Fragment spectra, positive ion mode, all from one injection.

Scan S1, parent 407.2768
67.055, 48 C5H7+
69.070, 56 C5H9+
79.054, 96 C6H7+
81.070, 96 C6H9+
93.070, 210 C7H9+
95.086, 72 C7H11+
107.086, 190 C8H11+
109.101, 45 C8H13+
121.101, 101 C9H13+
149.133, 365 C11H17+
150.136, 88
167.143, 96 C11H19O+
191.107, 92 C12H15O2+
407.279, 1000 C24H39O5+ (precursor)
What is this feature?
Composition C24H39O5+; not identified further. RT = 338 s

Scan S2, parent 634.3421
81.070, 204 C6H9+
89.060, 347 C4H9O2+
93.070, 231 C7H9+
95.086, 311 C7H11+
131.085, 234 C10H11+
133.086, 222 C6H13O3+
133.101, 204 C10H13+
143.086, 206 C11H11+
145.101, 284 C11H13+
157.101, 229 C12H13+
183.117, 313 C14H15+
199.148, 729 C15H19+
239.180, 333 C18H23+
257.190, 1000 C18H25O+
Identity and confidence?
Ion C30H52NO13+, likely [M+NH4]+ of C30H48O13; structure open. RT = 338 s

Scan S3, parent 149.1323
55.055, 45 C4H7+ (C7H10 lost)
67.055, 272 C5H7+ (C6H10 lost)
69.070, 93 C5H9+ (C6H8 lost)
79.054, 219 C6H7+ (C5H10 lost)
81.070, 567 C6H9+ (C5H8 lost)
83.086, 39 C6H11+ (C5H6 lost)
91.054, 49 C7H7+ (C4H10 lost)
93.070, 582 C7H9+ (C4H8 lost)
95.086, 72 C7H11+ (C4H6 lost)
105.033, 111
107.086, 539 C8H11+ (C3H6 lost)
121.065, 49
121.101, 196 C9H13+ (C2H4 lost)
149.133, 1000 C11H17+ (precursor)
Identity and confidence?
Composition C11H17+; not identified further. RT = 339 s

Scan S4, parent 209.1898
55.055, 304 C4H7+ (C10H18O lost)
67.055, 299 C5H7+ (C9H18O lost)
69.070, 1000 C5H9+ (C9H16O lost)
81.070, 467 C6H9+ (C8H16O lost)
83.086, 389 C6H11+ (C8H14O lost)
93.070, 319 C7H9+ (C7H16O lost)
95.086, 591 C7H11+ (C7H14O lost)
97.101, 276 C7H13+ (C7H12O lost)
107.086, 367 C8H11+ (C6H14O lost)
109.101, 513 C8H13+ (C6H12O lost)
121.101, 571 C9H13+ (C5H12O lost)
135.117, 598 C10H15+ (C4H10O lost)
191.179, 839 C14H23+ (H2O lost)
209.190, 679 C14H25O+ (precursor)
Annotation?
Composition C14H25O+; not identified further. Class: Fatty Acyls. RT = 339 s

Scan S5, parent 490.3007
81.070, 380 C6H9+
93.070, 302 C7H9+
95.086, 369 C7H11+
119.086, 385 C9H11+
121.101, 291 C9H13+
133.101, 547 C10H13+
145.101, 422 C11H13+
147.117, 281 C11H15+
159.117, 568 C12H15+
173.133, 340 C13H17+
175.148, 1000 C13H19+
215.180, 944 C16H23+
233.190, 491 C16H25O+
293.211, 432 C18H29O3+ (C6H15NO6 lost)
Best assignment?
Ion C24H44NO9+, likely [M+NH4]+ of C24H40O9; structure open. RT = 340 s

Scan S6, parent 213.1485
67.055, 688 C5H7+ (C7H14O3 lost)
69.070, 211 C5H9+ (C7H12O3 lost)
79.054, 260 C6H7+ (C6H14O3 lost)
81.070, 1000 C6H9+ (C6H12O3 lost)
83.086, 220 C6H11+ (C6H10O3 lost)
93.070, 692 C7H9+ (C5H12O3 lost)
95.085, 293 C7H11+ (C5H10O3 lost)
97.065, 176 C6H9O+ (C6H12O2 lost)
107.086, 381 C8H11+ (C4H10O3 lost)
121.101, 266 C9H13+ (C3H8O3 lost)
133.101, 171 C10H13+ (C2H8O3 lost)
135.117, 226 C10H15+ (C2H6O3 lost)
149.133, 681 C11H17+ (CH2O2 + H2O lost)
159.117, 292 C12H15+ (3 H2O lost)
Annotation?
Composition C12H21O3+; not identified further. RT = 340 s

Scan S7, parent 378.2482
55.055, 90 C4H7+
67.055, 158 C5H7+
69.034, 482 C4H5O+
79.054, 240 C6H7+
81.070, 241 C6H9+
85.029, 56 C4H5O2+
85.065, 496 C5H9O+
95.085, 42 C7H11+
97.101, 195 C7H13+
107.086, 582 C8H11+
125.096, 264 C8H13O+
129.055, 95 C6H9O3+
185.117, 1000 C10H17O3+ (C8H19NO4 lost)
245.138, 205 C12H21O5+ (C6H15NO2 lost)
What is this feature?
Ion C18H36NO7+, likely [M+NH4]+ of C18H32O7; structure open. RT = 341 s

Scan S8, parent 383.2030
67.055, 105 C5H7+
69.034, 156 C4H5O+
79.054, 114 C6H7+
81.070, 158 C6H9+
85.065, 135 C5H9O+
95.086, 118 C7H11+
97.101, 89 C7H13+
107.086, 244 C8H11+
109.101, 111 C8H13+
125.096, 139 C8H13O+
127.112, 116 C8H15O+
185.117, 226 C10H17O3+ (C8H15NaO4 lost)
323.183, 308 C16H28NaO5+ (C2H4O2 lost)
383.204, 1000 C18H32NaO7+ (precursor)
What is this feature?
Ion C18H32NaO7+, likely [M+Na]+ of C18H32O7; structure open. RT = 341 s

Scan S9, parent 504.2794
81.070, 252 C6H9+
93.070, 204 C7H9+
95.086, 278 C7H11+
105.070, 198 C8H9+
107.086, 203 C8H11+
119.086, 229 C9H11+
131.085, 176 C10H11+
133.101, 269 C10H13+
145.101, 255 C11H13+
147.117, 360 C11H15+
187.148, 444 C14H19+
211.148, 191 C16H19+
229.159, 255 C16H21O+
247.169, 1000 C16H23O2+
Which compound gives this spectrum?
Ion C24H42NO10+, likely [M+NH4]+ of C24H38O10; structure open. RT = 341 s

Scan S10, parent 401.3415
81.070, 432 C6H9+
95.086, 460 C7H11+
107.086, 325 C8H11+
109.101, 604 C8H13+
121.101, 346 C9H13+
127.112, 1000 C8H15O+
135.117, 417 C10H15+
147.117, 327 C11H15+
161.132, 387 C12H17+
189.164, 330 C14H21+
201.164, 329 C15H21+
215.180, 395 C16H23+ (C11H22O2 lost)
365.321, 585 C27H41+ (2 H2O lost)
383.331, 867 C27H43O+ (H2O lost)
What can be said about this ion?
Ion C27H45O2+, likely [M+H]+ of C27H44O2; structure open. Class: Steroids and steroid derivatives. RT = 342 s.
Structure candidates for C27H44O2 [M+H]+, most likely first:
CC(C)C(=O)CCC(C)C1CCC2C3=CCC4CC(O)CCC4(C)C3CCC21C, p=7%
CC(C)C(=O)CCC(C)C1CCC2C1CCC1C2CC=C2CC(C)(O)CCC21C, p=6%
CC(C)C(=O)CCC(C)C1CCC2C3C(O)CC4=CCCCC4(C)C3CCC12C, p=4%
none of these, p=83%

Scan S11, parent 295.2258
67.055, 803 C5H7+
69.070, 417 C5H9+
71.086, 466 C5H11+
81.070, 897 C6H9+
83.086, 438 C6H11+
93.070, 563 C7H9+
95.086, 728 C7H11+
107.086, 488 C8H11+ (C10H20O3 lost)
109.101, 451 C8H13+ (C10H18O3 lost)
119.086, 454 C9H11+ (C9H20O3 lost)
121.101, 365 C9H13+ (C9H18O3 lost)
133.101, 436 C10H13+ (C8H18O3 lost)
277.216, 1000 C18H29O2+ (H2O lost)
295.226, 454 C18H31O3+ (precursor)
Best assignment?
Composition C18H31O3+; not identified further. RT = 342 s

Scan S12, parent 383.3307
69.034, 356 C4H5O+
81.070, 634 C6H9+
95.086, 599 C7H11+
107.085, 821 C8H11+
109.101, 622 C8H13+
127.112, 782 C8H15O+
135.117, 391 C10H15+
161.132, 357 C12H17+
185.117, 449
201.164, 356 C15H21+ (C12H22O lost)
215.180, 410 C16H23+ (C11H20O lost)
323.183, 654
365.321, 469 C27H41+ (H2O lost)
383.330, 1000 C27H43O+ (precursor)
Annotation?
Composition C27H43O+; not identified further. Class: Steroids and steroid derivatives. May be an in-source fragment of S10. RT = 342 s

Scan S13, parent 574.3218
81.070, 419 C6H9+
89.060, 408 C4H9O2+
93.070, 358 C7H9+
95.049, 560 C6H7O+
95.086, 441 C7H11+
119.086, 628 C9H11+
131.086, 571 C10H11+
133.101, 394 C10H13+
145.101, 483 C11H13+
157.101, 460 C12H13+
173.132, 428 C13H17+
199.148, 960 C15H19+
239.180, 528 C18H23+
257.190, 1000 C18H25O+
Annotation?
Ion C28H48NO11+, likely [M+NH4]+ of C28H44O11; structure open. RT = 343 s

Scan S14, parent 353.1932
67.055, 52 C5H7+
69.070, 51 C5H9+
81.070, 118 C6H9+
83.011, 55 C2H4NaO2+
93.070, 66 C7H9+
95.086, 176 C7H11+
109.101, 133 C8H13+
151.148, 272 C11H19+
205.091, 109
233.151, 198 C13H22NaO2+ (C4H8O4 lost)
293.172, 708 C15H26NaO4+ (C2H4O2 lost)
293.208, 59
294.176, 46
353.193, 1000 C17H30NaO6+ (precursor)
Identity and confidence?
Ion C17H30NaO6+, likely [M+Na]+ of C17H30O6; structure open. RT = 346 s

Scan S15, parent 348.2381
67.055, 78 C5H7+
69.070, 47 C5H9+
81.070, 314 C6H9+
83.086, 29
95.085, 1000 C7H11+
96.089, 32
109.101, 317 C8H13+
151.148, 610 C11H19+ (C6H15NO6 lost)
152.152, 29
169.159, 24
211.169, 56 C13H23O2+ (C4H11NO4 lost)
What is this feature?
Ion C17H34NO6+, likely [M+NH4]+ of C17H30O6; structure open. RT = 346 s.
Structure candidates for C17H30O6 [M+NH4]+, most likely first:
(3,7-diacetyloxy-2,8-dimethylnonan-5-yl) acetate, CC(=O)OC(CC(OC(C)=O)C(C)C)CC(OC(C)=O)C(C)C, p=11%
2,2-bis(acetyloxymethyl)nonyl acetate, CCCCCCCC(COC(C)=O)(COC(C)=O)COC(C)=O, p=4%
none of these, p=85%

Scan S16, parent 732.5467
57.034, 67 C3H5O+
59.050, 1000 C3H7O+
99.080, 21
115.075, 53 C6H11O2+
117.091, 403 C6H13O2+
175.133, 135 C9H19O3+
233.175, 45 C12H25O4+
447.347, 25
Best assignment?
C36H74O13, seen as [M+NH4]+; assigned to PPG (12), CC(O)COC(C)COC(C)COC(C)COC(C)COC(C)COC(C)COC(C)COC(C)COC(C)COC(C)COC(C)CO. Class: Organooxygen compounds. RT = 347 s.
Structure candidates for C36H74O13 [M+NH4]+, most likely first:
PPG (12), CC(O)COC(C)COC(C)COC(C)COC(C)COC(C)COC(C)COC(C)COC(C)COC(C)COC(C)COC(C)CO, p=95%
none of these, p=5%

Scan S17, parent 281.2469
55.055, 440 C4H7+
57.070, 418 C4H9+
67.055, 338 C5H7+
69.070, 1000 C5H9+
81.070, 659 C6H9+
83.086, 812 C6H11+ (C12H22O2 lost)
95.085, 684 C7H11+ (C11H22O2 lost)
97.101, 805 C7H13+ (C11H20O2 lost)
107.085, 267 C8H11+ (C10H22O2 lost)
109.101, 432 C8H13+ (C10H20O2 lost)
111.117, 352 C8H15+ (C10H18O2 lost)
121.101, 272 C9H13+ (C9H20O2 lost)
133.101, 358 C10H13+ (C8H20O2 lost)
245.226, 378 C18H29+ (2 H2O lost)
Annotation?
Composition C18H33O2+; not identified further. Class: Fatty Acyls. RT = 348 s

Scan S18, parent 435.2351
69.070, 196 C5H9+
81.070, 210 C6H9+
93.070, 222 C7H9+
95.086, 257 C7H11+
107.085, 194 C8H11+
109.101, 155 C8H13+
121.101, 208 C9H13+
133.101, 116 C10H13+
135.117, 285 C10H15+
149.133, 118 C11H17+
177.164, 270 C13H21+
315.193, 298 C18H28NaO3+ (C4H8O4 lost)
375.214, 533 C20H32NaO5+ (C2H4O2 lost)
435.235, 1000 C22H36NaO7+ (precursor)
What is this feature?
Ion C22H36NaO7+, likely [M+Na]+ of C22H36O7; structure open. RT = 349 s

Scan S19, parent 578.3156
81.070, 193 C6H9+
93.070, 170 C7H9+
95.085, 234 C7H11+
105.070, 200 C8H9+
107.086, 183 C8H11+
117.070, 201 C9H9+
119.085, 253 C9H11+
131.086, 359 C10H11+
133.101, 210 C10H13+
145.101, 587 C11H13+
159.117, 451 C12H15+
173.132, 219 C13H17+
201.164, 1000 C15H21+
261.185, 559 C17H25O2+
Identity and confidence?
Ion C27H48NO12+, likely [M+NH4]+ of C27H44O12; structure open. RT = 349 s

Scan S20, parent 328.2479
55.018, 317 C3H3O+
55.055, 197 C4H7+
67.055, 152 C5H7+
69.070, 126 C5H9+
81.070, 216 C6H9+
93.070, 147 C7H9+
95.085, 193 C7H11+
97.101, 138 C7H13+
109.101, 137 C8H13+
125.096, 1000 C8H13O+
151.112, 145 C10H15O+ (C8H19NO3 lost)
177.127, 122 C12H17O+ (C6H17NO3 lost)
275.200, 206 C18H27O2+ (2 H2O + NH3 lost)
293.211, 326 C18H29O3+ (H2O + NH3 lost)
What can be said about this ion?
Composition C18H34NO4+; not identified further. RT = 350 s

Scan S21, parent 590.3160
81.070, 208 C6H9+
89.060, 221 C4H9O2+
93.070, 195 C7H9+
119.085, 197 C9H11+
131.085, 248 C10H11+
133.101, 261 C10H13+
145.101, 251 C11H13+
147.117, 245 C11H15+
159.117, 254 C12H15+
173.133, 324 C13H17+
213.164, 232 C16H21+
255.174, 184 C18H23O+
273.184, 1000 C18H25O2+
333.206, 191 C20H29O4+
What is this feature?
Ion C28H48NO12+, likely [M+NH4]+ of C28H44O12; structure open. RT = 351 s

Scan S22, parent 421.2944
69.070, 28
81.070, 54 C6H9+
95.086, 75 C7H11+
107.086, 34
109.101, 42 C8H13+
121.101, 33
123.117, 35
151.075, 1000 C9H11O2+
152.079, 39
163.148, 26
165.091, 59 C10H13O2+
177.091, 146 C11H13O2+
191.107, 435 C12H15O2+
205.122, 242 C13H17O2+
Annotation?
Composition C25H41O5+; not identified further. RT = 352 s

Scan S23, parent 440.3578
57.070, 134 C4H9+
59.050, 1000 C3H7O+
81.070, 48 C6H9+
93.070, 34
95.085, 54 C7H11+
107.085, 35
109.101, 47 C8H13+
115.112, 149 C7H15O+
117.091, 99 C6H13O2+
121.101, 32
165.091, 73 C10H13O2+
173.154, 241 C10H21O2+
299.257, 131
380.210, 36
Annotation?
Ion C22H50NO7+, likely [M+NH4]+ of C22H46O7; structure open. Class: Organooxygen compounds. RT = 352 s.
Structure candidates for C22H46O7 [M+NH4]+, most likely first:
CCCCOCC(C)OCC(C)OCC(C)OCC(C)OCC(C)OCC(C)O, p=9%
CCCCOC(C)COC(C)COC(C)COC(C)COC(C)COC(C)CO, p=7%
none of these, p=84%

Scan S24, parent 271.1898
67.055, 171 C5H7+
69.034, 43 C4H5O+
69.070, 52 C5H9+
81.070, 349 C6H9+ (C9H18O4 lost)
83.086, 24
95.085, 1000 C7H11+ (C8H16O4 lost)
96.089, 32
109.101, 322 C8H13+ (C7H14O4 lost)
151.075, 21
151.148, 208 C11H19+ (C4H8O4 lost)
Which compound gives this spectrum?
Ion C15H27O4+, likely [M+H]+ of C15H26O4; structure open. RT = 352 s

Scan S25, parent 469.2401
67.055, 114 C5H7+
69.034, 694 C4H5O+
81.070, 154 C6H9+
91.054, 129 C7H7+
93.070, 112 C7H9+
95.086, 101 C7H11+
105.070, 224 C8H9+
107.086, 378 C8H11+
133.101, 539 C10H13+
151.112, 341 C10H15O+
293.135, 98 C14H22NaO5+ (C8H16O4 lost)
349.199, 124 C18H30NaO5+ (C4H8O4 lost)
409.220, 604 C20H34NaO7+ (C2H4O2 lost)
469.240, 1000 C22H38NaO9+ (precursor)
Annotation?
Ion C22H38NaO9+, likely [M+Na]+ of C22H38O9; structure open. RT = 353 s

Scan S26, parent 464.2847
69.034, 1000 C4H5O+
81.070, 119 C6H9+
91.054, 79 C7H7+
93.070, 67 C7H9+
105.070, 137 C8H9+
107.086, 256 C8H11+
109.101, 76 C8H13+
129.055, 130 C6H9O3+
133.101, 399 C10H13+
151.075, 203 C9H11O2+
151.112, 439 C10H15O+
191.107, 127 C12H15O2+
211.133, 167 C12H19O3+
271.154, 529 C14H23O5+ (C8H19NO4 lost)
What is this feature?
Ion C22H42NO9+, likely [M+NH4]+ of C22H38O9; structure open. RT = 353 s

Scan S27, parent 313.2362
67.055, 223 C5H7+
69.070, 135 C5H9+
71.086, 131 C5H11+
81.070, 259 C6H9+
83.086, 133 C6H11+
93.070, 174 C7H9+
95.085, 278 C7H11+
107.086, 129 C8H11+
109.101, 311 C8H13+
121.101, 159 C9H13+ (C9H20O4 lost)
151.112, 141 C10H15O+ (C8H18O3 lost)
277.216, 708 C18H29O2+ (2 H2O lost)
295.226, 1000 C18H31O3+ (H2O lost)
313.234, 136 C18H33O4+ (precursor)
What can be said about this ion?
Composition C18H33O4+; not identified further. RT = 354 s

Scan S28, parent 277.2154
67.055, 287 C5H7+
69.070, 199 C5H9+
79.054, 599 C6H7+ (C12H22O2 lost)
81.070, 392 C6H9+ (C12H20O2 lost)
93.070, 1000 C7H9+ (C11H20O2 lost)
95.086, 335 C7H11+ (C11H18O2 lost)
107.085, 665 C8H11+ (C10H18O2 lost)
109.101, 191 C8H13+ (C10H16O2 lost)
119.085, 165 C9H11+ (C9H18O2 lost)
121.101, 648 C9H13+ (C9H16O2 lost)
133.101, 205 C10H13+ (C8H16O2 lost)
135.117, 810 C10H15+ (C8H14O2 lost)
149.132, 319 C11H17+ (C7H12O2 lost)
277.216, 612 C18H29O2+ (precursor)
Best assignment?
Composition C18H29O2+; not identified further. Class: Fatty Acyls. Co-elutes with S27, which gives this ion as a fragment: possibly formed in the source. RT = 355 s

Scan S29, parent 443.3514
69.070, 40
81.070, 60 C6H9+
95.086, 63 C7H11+
109.101, 57 C8H13+
123.117, 40 C9H15+
151.075, 45 C9H11O2+
165.091, 1000 C10H13O2+
166.094, 47
189.091, 45 C12H13O2+
191.107, 49 C12H15O2+
203.107, 37
205.122, 314 C13H17O2+
425.342, 135 C29H45O2+ (H2O lost)
443.353, 52 C29H47O3+ (precursor)
Identity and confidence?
Composition C29H47O3+; not identified further. Class: Prenol lipids. RT = 356 s

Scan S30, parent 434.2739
67.055, 102 C5H7+
79.054, 95 C6H7+
81.070, 348 C6H9+
93.070, 190 C7H9+
95.086, 580 C7H11+
107.086, 281 C8H11+
109.101, 212 C8H13+
121.101, 579 C9H13+
135.117, 358 C10H15+
137.060, 115 C8H9O2+
177.091, 459 C11H13O2+
177.164, 1000 C13H21+
199.169, 132 C12H23O2+
237.185, 138 C15H25O2+ (C6H15NO6 lost)
Annotation?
Ion C21H40NO8+, likely [M+NH4]+ of C21H36O8; structure open. Class: Carboxylic acids and derivatives. RT = 356 s

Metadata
Organism: Homo sapiens
MS platform: Q Exactive
Study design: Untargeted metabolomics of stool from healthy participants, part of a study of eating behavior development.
This injection: method: C18 RP-UHPLC, Q Exactive, positive mode; material: stool; extract: ethanol-water (9:1); clinical group: healthy
Dataset: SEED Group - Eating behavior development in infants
